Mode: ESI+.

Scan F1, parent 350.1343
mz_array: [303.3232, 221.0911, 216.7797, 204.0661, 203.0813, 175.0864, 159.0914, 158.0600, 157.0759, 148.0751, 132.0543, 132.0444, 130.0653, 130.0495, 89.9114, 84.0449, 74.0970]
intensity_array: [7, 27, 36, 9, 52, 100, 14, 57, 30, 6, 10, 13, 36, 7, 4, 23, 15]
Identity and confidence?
C16H20N3O6+; most likely C16H19N3O6 as [M+H]+. No structure assigned. RT = 2.6 min.
Candidates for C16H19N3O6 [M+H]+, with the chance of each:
14% NC(CCC(=O)NC(CC1C(=O)Nc2ccccc21)C(=O)O)C(=O)O (in silico)
86% none of these
Peak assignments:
204.0661 = C11H10NO3+
203.0813 = C11H11N2O2+
175.0864 = C10H11N2O+
159.0914 = C10H11N2+
158.0600 = C10H8NO+
157.0759 = C10H9N2+
148.0751 = C9H10NO+
132.0444 = C8H6NO+
130.0653 = C9H8N+
130.0495 = C5H8NO3+
84.0449 = C4H6NO+
74.0970 = C4H12N+

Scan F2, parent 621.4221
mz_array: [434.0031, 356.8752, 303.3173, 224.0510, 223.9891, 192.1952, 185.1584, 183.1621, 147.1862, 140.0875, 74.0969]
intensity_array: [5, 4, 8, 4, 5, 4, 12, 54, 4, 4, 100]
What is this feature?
Unknown. RT = 2.7 min

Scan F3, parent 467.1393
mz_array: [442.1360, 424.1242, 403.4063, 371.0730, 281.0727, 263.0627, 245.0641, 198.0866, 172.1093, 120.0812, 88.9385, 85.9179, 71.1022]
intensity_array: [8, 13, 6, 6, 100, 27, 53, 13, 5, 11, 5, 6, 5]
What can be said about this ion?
C18H20N8NaO6+; most likely C9H10N4O3 as [2M+Na]+. No structure assigned. Class: Pteridines and derivatives. This ion alone may not settle the call. RT = 3.0 min.
Peak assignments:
371.0730 = C15H11N6O6+ (loss of C3H9N2Na)
263.0627 = C8H10N5NaO4+•
172.1093 = C10H15NNa+
120.0812 = C8H10N+

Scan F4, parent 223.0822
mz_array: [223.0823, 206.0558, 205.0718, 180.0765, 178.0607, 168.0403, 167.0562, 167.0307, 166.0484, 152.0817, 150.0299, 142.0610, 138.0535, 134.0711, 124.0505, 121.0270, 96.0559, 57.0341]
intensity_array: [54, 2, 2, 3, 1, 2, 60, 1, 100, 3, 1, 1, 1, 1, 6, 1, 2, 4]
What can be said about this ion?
The ion is C9H11N4O3+. RT = 3.0 min.
Peak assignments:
223.0823 = C9H11N4O3+ (precursor)
167.0562 = C6H7N4O2+ (loss of C3H4O)
166.0484 = C6H6N4O2+•
124.0505 = C5H6N3O+ (loss of C4H5NO2)
57.0341 = C3H5O+

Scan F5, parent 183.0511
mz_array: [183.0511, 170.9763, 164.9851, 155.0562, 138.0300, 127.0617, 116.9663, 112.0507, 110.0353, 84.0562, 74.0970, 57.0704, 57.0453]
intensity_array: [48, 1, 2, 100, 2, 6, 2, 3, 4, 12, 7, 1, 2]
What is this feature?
C6H7N4O3+; most likely C6H6N4O3 as [M+H]+. No structure assigned. RT = 3.0 min.
Candidates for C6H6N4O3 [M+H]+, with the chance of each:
7% 7-hydroxy-4a,5-dihydro-1H-pteridine-2,4-dione, O=C1NC(=O)C2NC=C(O)N=C2N1
6% 1,4a,5,7-tetrahydropyrimido[5,4-d]pyrimidine-2,4,6-trione, O=C1NC(=O)C2NC(=O)NC=C2N1
5% 1,5,7,8-tetrahydropteridine-2,4,6-trione, O=C1CNc2[nH]c(=O)[nH]c(=O)c2N1
4% 7-hydroxy-1,5,7,8-tetrahydropteridine-2,6-dione, O=C1Nc2cnc(=O)[nH]c2NC1O
4% 7-hydroxy-3,5,7,8-tetrahydropteridine-4,6-dione, O=C1Nc2c(nc[nH]c2=O)NC1O
74% none of these
Peak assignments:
183.0511 = C6H7N4O3+ (precursor)
155.0562 = C5H7N4O2+ (loss of CO)
127.0617 = C4H7N4O+ (loss of C2O2)
84.0562 = C3H6N3+ (loss of C3HNO3)

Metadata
Organism or sample type: Synechococcus elongatus
Acquired on: Q Exactive HF
Preparation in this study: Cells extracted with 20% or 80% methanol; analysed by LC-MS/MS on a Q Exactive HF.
Extract: 20% methanol
Genotype: cutA knockout
Strain: PCC 7942
Study: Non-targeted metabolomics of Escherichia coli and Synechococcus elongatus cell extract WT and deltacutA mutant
